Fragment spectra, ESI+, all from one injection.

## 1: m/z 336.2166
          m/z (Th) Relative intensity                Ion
           57.0705                 59    C4H9+ (*CCCC)
           71.0861                 82  C5H11+ (*CCCCC)
           85.1017                 46 C6H13+ (*CCCCCC)
          119.0493                 81           C8H7O+
          123.0442                113          C7H7O2+
          136.0757                999 C8H10NO+ tyrosine immonium
          147.0440                 78          C9H7O2+
          165.0546                591 C9H9O3+ (*C(Cc1ccc(O)cc1)C(=O)O)
          182.0811                461 C9H12NO3+ (*NC(Cc1ccc(O)cc1)C(=O)O)
[M+H]+ of C10:0 N-Acyl Tyrosine (C19H29NO4); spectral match. CCCCCCCCCC(=O)NC(Cc1ccc(O)cc1)C(=O)O. tR 5.1 min.

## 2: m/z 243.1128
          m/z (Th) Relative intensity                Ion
           70.0657                859           C4H8N+
           98.0604                289          C5H8NO+
          120.0809                999          C8H10N+
          154.0737                248      C7H10N2O2+•
          217.1322                101
Ion formula C14H15N2O2+; adduct and structure open. tR 4.5 min.
Candidates for C14H16N2O3 [M+H-H2O]+, with the chance of each: cyclo(tyrosyl-prolyl), O=C1NC(Cc2ccc(O)cc2)C(=O)N2CCCC12, p=26%; cyclo(-L-Phe-D-6-Hyp), O=C1C(Cc2ccccc2)N=C(O)C2(O)CCCN12, p=20%; not listed, p=54%

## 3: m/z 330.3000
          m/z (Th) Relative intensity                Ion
           57.0704                 58            C4H9+
           70.0655                 52           C4H8N+
           87.0445                999          C4H7O2+
           88.0761                192         C4H10NO+
          102.0911                 96         C5H12NO+
          224.8392                 64
          244.2618                 42
          270.2476                 43
          270.2788                599 C17H36NO+ loss of C2H4O2
          330.3003                542 C19H40NO3+ precursor
Ion formula C19H40NO3+; adduct and structure open. tR 5.3 min.
Candidates for C19H39NO3 [M+H]+, with the chance of each: CCCCCCCCCCCCCN(CCO)CCOC(C)=O (in silico), p=14%; not listed, p=86%

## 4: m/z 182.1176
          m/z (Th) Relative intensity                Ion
           68.0501                265           C4H6N+
           69.0703                157            C5H9+
           80.0500                727           C5H6N+
           94.0653                190 C6H8N+ loss of C4H8O2
          113.9635                182
          116.9659                135
          126.0553                129 C6H8NO2+ loss of C4H8
          131.9737                 98
          136.1121                999 C9H14N+ loss of CH2O2
          139.9818                160
          147.9856                 58
          155.9746                112
          176.9820                 70
          182.1181                424 C10H16NO2+ precursor
Ion C10H16NO2+, likely [M+H]+ of C10H15NO2; structure open. Likely class: Carboxylic acids and derivatives. tR 4.4 min.
Candidates for C10H15NO2 [M+H]+, with the chance of each: 4-methyl-2-(1h-pyrrol-1-yl)pentanoic acid, CC(C)CC(C(=O)O)n1cccc1, p=24%; 3-methyl-2-pyrrol-1-ylpentanoic acid, CCC(C)C(C(=O)O)n1cccc1, p=6%; not listed, p=70%

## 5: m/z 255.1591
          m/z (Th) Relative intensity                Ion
           57.0705                196            C4H9+
           95.0859                 76           C7H11+
          109.1014                260           C8H13+
          111.0809                 51          C7H11O+
          125.0960                 74          C8H13O+
          135.0802                 68          C9H11O+
          137.0961                110          C9H13O+
          139.0753                199         C8H11O2+
          149.1325                167          C11H17+
          151.1479                162          C11H19+
          167.1429                132 C11H19O+ loss of C3H4O3
          191.1429                 46 C13H19O+ loss of CH2O2 + H2O
          195.1378                999 C12H19O2+ loss of C2H4O2
          219.8868                 72
Ion formula C14H23O4+; adduct and structure open. tR 4.5 min.

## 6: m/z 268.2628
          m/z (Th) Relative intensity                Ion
           57.0706                 79            C4H9+
           71.0860                 58           C5H11+
           74.0969                 51          C4H12N+
           84.0813                999          C5H10N+
           86.0605                188          C4H8NO+
          100.0763                 64         C5H10NO+
          136.0618                 46
          224.8454                 69
          268.2633                396 C17H34NO+ precursor
Ion formula C17H34NO+; adduct and structure open. tR 5.1 min.

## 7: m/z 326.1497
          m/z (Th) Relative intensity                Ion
          185.0708                612        C11H9N2O+
          212.0820                 96       C12H10N3O+
          213.0656                436       C12H9N2O2+
          218.1089                 60
          262.1338                 44 C17H16N3+ loss of CH2O2 + H2O
          280.1441                999 C17H18N3O+ loss of CH2O2
          326.1488                172 C18H20N3O3+ precursor
Ion C18H20N3O3+, likely [M+H]+ of C18H19N3O3; structure open. tR 5.4 min.
Candidates for C18H19N3O3 [M+H]+, with the chance of each: CCC(C)C(NC(=O)c1cc2c(cn1)[nH]c1ccccc12)C(=O)O, p=5%; CC(C)CC(NC(=O)c1nccc2c1[nH]c1ccccc12)C(=O)O (in silico), p=4%; CC(C)CC(NC(=O)c1cc2c(cn1)[nH]c1ccccc12)C(=O)O, p=3%; not listed, p=88%

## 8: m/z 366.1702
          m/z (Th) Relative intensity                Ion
           93.0700                 66            C7H9+
          103.0391                 54          C4H7O3+
          121.0650                999           C8H9O+
          156.0809                165         C11H10N+
          168.0808                133         C12H10N+
          182.0962                 58         C13H12N+
          186.0912                 91        C12H12NO+
          264.1385                 64        C18H18NO+
          276.1384                307 C19H18NO+ loss of C3H6O3
          288.1375                131 C20H18NO+ loss of C2H6O3
          302.1534                 59 C21H20NO+ loss of CH2O2 + H2O
          306.1490                216 C20H20NO2+ loss of C2H4O2
          366.1706                170 C22H24NO4+ precursor
Ion formula C22H24NO4+; adduct and structure open. tR 4.1 min.

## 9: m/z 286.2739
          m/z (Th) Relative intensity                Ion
           57.0705                 61            C4H9+
           86.0605                166          C4H8NO+
          100.0760                220         C5H10NO+
          268.2632                999 C17H34NO+ loss of H2O
          286.2756                293 C17H36NO2+ precursor
Ion C17H36NO2+, likely [M+H]+ of C17H35NO2; structure open. tR 5.2 min.

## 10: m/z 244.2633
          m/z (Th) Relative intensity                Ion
           57.0706                328            C4H9+
           62.0607                473          C2H8NO+
           71.0861                241           C5H11+
           85.1017                122           C6H13+
          244.2633                999 C15H34NO+ precursor
Ion C15H34NO+, likely [M+H]+ of C15H33NO; structure open. tR 5.0 min.
Candidates for C15H33NO [M+H]+, with the chance of each: 2-(tridecan-2-ylamino)ethanol, CCCCCCCCCCCC(C)NCCO, p=16%; not listed, p=84%

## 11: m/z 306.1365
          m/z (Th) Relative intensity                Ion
           70.0406                999
          125.0153                217          C7H6Cl+
          306.1362                178 C16H21ClN3O+ precursor
Ion C16H21ClN3O+, likely [M+H]+ of C16H20ClN3O; structure open. tR 5.4 min.
Candidates for C16H20ClN3O [M+H]+, with the chance of each: CC(C)(C1CC1)C(O)(Cn1cncn1)c1ccc(Cl)cc1, p=20%; not listed, p=80%

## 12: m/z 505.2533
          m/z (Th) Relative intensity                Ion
           67.0548                 79            C5H7+
           69.0703                113            C5H9+
           81.0703                 73            C6H9+
           83.0858                 69           C6H11+
           93.0697                 56            C7H9+
           95.0857                 73           C7H11+
           97.1016                 67           C7H13+
          135.1169                 64          C10H15+
          176.9925                 65       C3H7NaO5P+
          195.0027                999       C3H9NaO6P+
          218.2513                114
          218.2781                466
          303.3391                 69
          311.2580                360        C19H35O3+
Ion C22H43NaO9P+, likely [M+Na]+ of C22H43O9P; structure open. tR 5.4 min.

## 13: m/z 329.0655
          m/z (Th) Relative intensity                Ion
          169.0647                143          C12H9O+
          177.0177                 41          C9H5O4+
          197.0594                238         C13H9O2+
          223.0857                 64
          225.0538                 45         C14H9O3+
          227.0698                 53        C14H11O3+
          240.0410                 41
          253.0492                 59 C15H9O4+ loss of C2H4O3
          255.0643                161
          283.0598                999 C16H11O5+ loss of CH2O2
          296.0316                299
          311.0553                150 C17H11O6+ loss of H2O
Ion C17H13O7+, likely [M+H]+ of C17H12O7; structure open. tR 4.2 min.

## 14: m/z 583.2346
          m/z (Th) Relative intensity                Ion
           70.0406                618
          125.0155                999          C7H6Cl+
          224.8540                 62
          292.1205                764     C15H19ClN3O+
          303.3269                 47
Ion formula C30H37Cl2N6O2+; adduct and structure open. tR 4.2 min.

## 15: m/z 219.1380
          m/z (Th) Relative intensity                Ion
           53.0392                 39            C4H5+
           57.0705                114            C4H9+
           81.0701                 55            C6H9+
           82.9455                 41
           95.0495                 87           C6H7O+
          105.0444                 46
          119.0854                 58           C9H11+
          135.0804                 41 C9H11O+ loss of C5H8O
          140.9997                 93
          163.0755                286 C10H11O2+ loss of C4H8
          173.1325                 90 C13H17+ loss of CH2O2
          177.1274                 45 C12H17O+ loss of C2H2O
          203.1423                112
          219.1377                999 C14H19O2+ precursor
Ion formula C14H19O2+; adduct and structure open. tR 4.7 min.

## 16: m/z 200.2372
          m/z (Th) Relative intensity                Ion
           57.0706                999            C4H9+
           71.0861                743           C5H11+
           74.0969                154          C4H12N+
           75.1004                102
           85.1017                351           C6H13+
          105.0702                410
          171.1172                 45
          172.1122                155
          200.2375                350 C13H30N+ precursor
Ion formula C13H30N+; adduct and structure open. tR 5.0 min.

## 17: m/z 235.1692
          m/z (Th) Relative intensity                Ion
           57.0342                186           C3H5O+
           57.0705                999            C4H9+
          121.1012                269           C9H13+
          135.1165                 73          C10H15+
          149.0965                 70 C10H13O+ loss of C5H10O
          161.0598                107
          179.0701                309
          179.1067                143 C11H15O2+ loss of C4H8
          179.1431                397 C12H19O+ loss of C3H4O
          217.1227                 64
          217.1588                128 C15H21O+ loss of H2O
          224.8249                 75
          224.8464                 67
          235.1689                888 C15H23O2+ precursor
Ion C15H23O2+, likely [M+H]+ of C15H22O2; structure open. tR 5.1 min.

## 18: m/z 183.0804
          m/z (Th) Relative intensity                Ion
          105.0338                999   C7H5O+ benzoyl
          113.9641                145
          131.9743                106
          155.9746                 54
          159.9690                 44
          183.0786                 75 C13H11O+ precursor
C13H10O, seen as [M+H]+; assigned to Benzophenone, O=C(c1ccccc1)c1ccccc1. Likely class: Benzene and substituted derivatives. tR 5.2 min.
Candidates for C13H10O [M+H]+, with the chance of each: Benzophenone, O=C(c1ccccc1)c1ccccc1, p=95%; not listed, p=5%

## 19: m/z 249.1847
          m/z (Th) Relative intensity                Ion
           71.0498                157           C4H7O+
          105.0703                 24            C8H9+
          121.1013                297           C9H13+
          133.0650                 92           C9H9O+
          135.1165                 80          C10H15+
          149.0960                 47         C10H13O+
          151.1118                 24 C10H15O+ loss of C6H10O
          163.1115                 66 C11H15O+ loss of C5H10O
          179.1430                363 C12H19O+ loss of C4H6O
          189.1273                 32 C13H17O+ loss of C3H8O
          203.1795                 31 C15H23+ loss of CH2O2
          224.8515                 38
          231.1747                 96 C16H23O+ loss of H2O
          249.1847                999 C16H25O2+ precursor
Ion C16H25O2+, likely [M+H]+ of C16H24O2; structure open. tR 5.4 min.

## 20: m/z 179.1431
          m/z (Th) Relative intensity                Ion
           57.0703                 56            C4H9+
           67.0548                141            C5H7+
           69.0705                 62            C5H9+
           81.0703                111 C6H9+ loss of C6H10O
           95.0496                373 C6H7O+ loss of C6H12
           95.0857                180 C7H11+ loss of C5H8O
          105.0699                 73 C8H9+ loss of C4H10O
          109.0648                189 C7H9O+ loss of C5H10
          119.0854                126 C9H11+ loss of C3H8O
          121.1019                 72 C9H13+ loss of C3H6O
          123.0806                200 C8H11O+ loss of C4H8
          137.0961                 96 C9H13O+ loss of C3H6
          161.1327                 79 C12H17+ loss of H2O
          179.1432                999 C12H19O+ precursor
Ion formula C12H19O+; adduct and structure open. tR 5.1 min.

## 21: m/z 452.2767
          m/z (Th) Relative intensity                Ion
           55.0549                133            C4H7+
           57.0342                145           C3H5O+
           57.0705                101            C4H9+
           67.0548                135            C5H7+
           69.0705                303            C5H9+
           81.0704                205            C6H9+
           83.0860                241           C6H11+
           93.0702                 89            C7H9+
           95.0859                165           C7H11+
           97.1015                156           C7H13+
          109.1015                 75           C8H13+
          121.1013                144           C9H13+
          135.1168                121          C10H15+
          311.2576                999        C19H35O3+
Lipid: LPE 16:1 (C21H42NO7P, [M+H]+). tR 5.3 min.

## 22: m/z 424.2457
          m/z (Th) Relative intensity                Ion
           55.0548                 74            C4H7+
           62.0607                212          C2H8NO+
           67.0546                 63            C5H7+
           69.0703                106            C5H9+
           83.0857                146           C6H11+
           95.0855                 59           C7H11+
           97.1012                 64           C7H13+
          109.1015                 57           C8H13+
          121.1015                 68           C9H13+
          135.1166                 60          C10H15+
          155.0098                 51         C3H8O5P+
          224.8352                 45
          252.2312                110
          283.2266                999        C17H31O3+
LPE 14:1, C19H38NO7P, [M+H]+; lysophosphatidylethanolamine by its class-specific fragments. tR 5.0 min.

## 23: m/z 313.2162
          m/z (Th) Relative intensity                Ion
           69.0708                221            C5H9+
           95.0864                175           C7H11+
          115.0761                250         C6H11O2+
          147.1167                803          C11H15+
          157.1022                180          C12H13+
          169.1008                641          C13H13+
          171.1167                280          C13H15+
          173.1326                288          C13H17+
          183.1172                225          C14H15+
          197.1329                193          C15H17+
          211.1477                848          C16H19+
          218.8037                428
          225.1631                681 C17H21+ loss of C4H8O2
          267.2109                999 C20H27+ loss of CH2O2
Ion formula C21H29O2+; adduct and structure open. tR 5.4 min.

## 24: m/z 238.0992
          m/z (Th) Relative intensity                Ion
           69.0704                243            C5H9+
           86.0969                234          C5H12N+
          125.0154                999          C7H6Cl+
          139.0310                392 C8H8Cl+ loss of C5H9NO
          140.0262                363 C7H7ClN+ loss of C6H10O
          151.0314                152 C9H8Cl+ loss of C4H9NO
          153.0462                 94 C9H10Cl+ loss of C4H7NO
          168.0204                180 C8H7ClNO+ loss of C5H10
          182.0368                 65 C9H9ClNO+ loss of C4H8
          193.0777                311 C12H14Cl+ loss of CH3NO
          195.0923                 55
          215.0088                 83
          238.0994                708 C13H17ClNO+ precursor
Ion formula C13H17ClNO+; adduct and structure open. tR 4.8 min.

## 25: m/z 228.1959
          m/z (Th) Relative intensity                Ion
           55.0549                175            C4H7+
           57.0705                101            C4H9+
           67.0549                293            C5H7+
           69.0704                154            C5H9+
           81.0703                379            C6H9+
           83.0859                301           C6H11+
           91.0547                999            C7H7+
           95.0859                827           C7H11+
           97.1013                197           C7H13+
          109.1014                456           C8H13+
          133.1010                108 C10H13+ loss of C3H13NO2
          150.0549                110
          175.1479                214 C13H19+ loss of 2 H2O + NH3
          210.0913                955
Ion formula C13H26NO2+; adduct and structure open. tR 4.5 min.

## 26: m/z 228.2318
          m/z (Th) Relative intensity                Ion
           57.0704                125            C4H9+
           71.0860                111           C5H11+
           95.0855                 56           C7H11+
          161.8887                 43
          179.8416                 35
          181.9054                 40
          204.8433                 38
          228.2319                999 C14H30NO+ precursor
Ion formula C14H30NO+; adduct and structure open. tR 5.4 min.

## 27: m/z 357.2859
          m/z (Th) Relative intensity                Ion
           57.0705                 93            C4H9+
           60.0563                 97
           70.0658                460           C4H8N+
          112.0869                216         C5H10N3+
          114.1031                 91         C5H12N3+
          115.0869                168        C5H11N2O+
          116.0706                331        C5H10NO2+
          130.0981                 72        C5H12N3O+
          158.0925                603       C6H12N3O2+
          175.1188                415       C6H15N4O2+
          224.8397                 78
          298.2368                254
          340.2581                165
          357.2857                999 C18H37N4O3+ precursor
Level 2: Arg-C12:0 | C18H36N4O3 | [M+H]+ | CCCCCCCCCCCC(=O)NC(CCCNC(=N)N)C(=O)O The spectrum does not place double bonds or branches. tR 4.6 min.

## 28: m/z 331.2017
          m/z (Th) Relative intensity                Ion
           57.0707                122    C4H9+ (*CCCC)
           98.9842                 61
          113.0757                 43
          130.0647                 50 C9H8N+ indolylmethyl (quinolinium)
          132.0806                 43 C9H10N+ (*Cc1c[nH]c2ccccc12)
          146.0601                222          C9H8NO+
          159.0918                393 C10H11N2+ tryptophan immonium
          188.0706                999 C11H10NO2+ (*C(Cc1c[nH]c2ccccc12)C(=O)O)
          205.0973                123 C11H13N2O2+ (*NC(Cc1c[nH]c2ccccc12)C(=O)O)
          224.8281                 53
Putatively Trp-C8:0 (C19H26N2O3, [M+H]+): CCCCCCCC(=O)NC(Cc1c[nH]c2ccccc12)C(=O)O. tR 5.0 min.

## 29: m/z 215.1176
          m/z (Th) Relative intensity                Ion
           74.0969                104
           83.0859                 29           C6H11+
           97.1016                 20
          116.0532                 22
          161.0591                 20
          170.0967                 23 C12H12N+ loss of CH3NO
          187.1233                193 C12H15N2+ loss of CO
          201.8131                 22
          215.1178                999 C13H15N2O+ precursor
Tentative composition C13H15N2O+. tR 4.0 min.

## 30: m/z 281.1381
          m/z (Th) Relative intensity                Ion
           55.0548                 56            C4H7+
           57.0341                257           C3H5O+
           61.0292                216          C2H5O2+
           69.0341                607           C4H5O+
           83.0494                170           C5H7O+
           85.0289                228          C4H5O2+
           91.0393                139          C3H7O3+
          107.0857                793           C8H11+
          111.0440                145          C6H7O2+
          119.0858                100           C9H11+
          129.0544                 88          C6H9O3+
          135.0804                999          C9H11O+
          224.8548                 74
          266.9994                 64
Ion formula C15H21O5+; adduct and structure open. tR 5.3 min.
Candidates for C15H22O6 [M+H-H2O]+, with the chance of each: Cc1ccc(C2OC(CO)C(O)C(C(O)CO)O2)cc1C, p=27%; Cc1ccc(C2OCC(O)C(C(O)C(O)CO)O2)cc1C, p=9%; Cc1ccc(C2OCC(O)C(C(O)C(O)CO)O2)c(C)c1, p=7%; not listed, p=57%

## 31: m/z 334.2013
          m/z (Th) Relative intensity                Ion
           67.0547                 47            C5H7+
           69.0703                 58            C5H9+
           93.0698                 46            C7H9+
          119.0491                 76           C8H7O+
          123.0441                 80          C7H7O2+
          135.1170                 52          C10H15+
          136.0756                999         C8H10NO+
          165.0546                602          C9H9O3+
          182.0811                449        C9H12NO3+
          224.8228                 83
          326.6586                 48
Ion C19H28NO4+, likely [M+H]+ of C19H27NO4; structure open. tR 4.7 min.

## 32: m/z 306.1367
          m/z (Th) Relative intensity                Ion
           55.0549                 61            C4H7+
           70.0406                566
           83.0863                 95           C6H11+
          125.0153                999          C7H6Cl+
          138.9945                112         C7H4ClO+
          306.1363                262 C16H21ClN3O+ precursor
Ion C16H21ClN3O+, likely [M+H]+ of C16H20ClN3O; structure open. tR 4.6 min.
Candidates for C16H20ClN3O [M+H]+, with the chance of each: CC(C)(C1CC1)C(O)(Cn1cncn1)c1ccc(Cl)cc1, p=20%; not listed, p=80%

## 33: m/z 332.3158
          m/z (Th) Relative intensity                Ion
           57.0706                 57            C4H9+
           70.0657                 92           C4H8N+
           71.0862                 32           C5H11+
           88.0762                233         C4H10NO+
          102.0917                131         C5H12NO+
          270.2790                682 C17H36NO+ loss of C2H6O2
          314.3058                 52 C19H40NO2+ loss of H2O
          332.3161                999 C19H42NO3+ precursor
Ion C19H42NO3+, likely [M+H]+ of C19H41NO3; structure open. tR 5.1 min.
Candidates for C19H41NO3 [M+H]+, with the chance of each: CCCCCCCCCCCCCN(CCO)CCOCCO (in silico), p=20%; not listed, p=80%

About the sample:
Source: Escherichia coli
Acquired on: Q Exactive HF
Study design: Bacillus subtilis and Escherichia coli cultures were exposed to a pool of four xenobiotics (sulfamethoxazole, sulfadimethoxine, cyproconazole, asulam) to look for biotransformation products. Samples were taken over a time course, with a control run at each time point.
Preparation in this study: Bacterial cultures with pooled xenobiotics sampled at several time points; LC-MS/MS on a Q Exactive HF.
Time: time point 3
Method: Q Exactive HF
Data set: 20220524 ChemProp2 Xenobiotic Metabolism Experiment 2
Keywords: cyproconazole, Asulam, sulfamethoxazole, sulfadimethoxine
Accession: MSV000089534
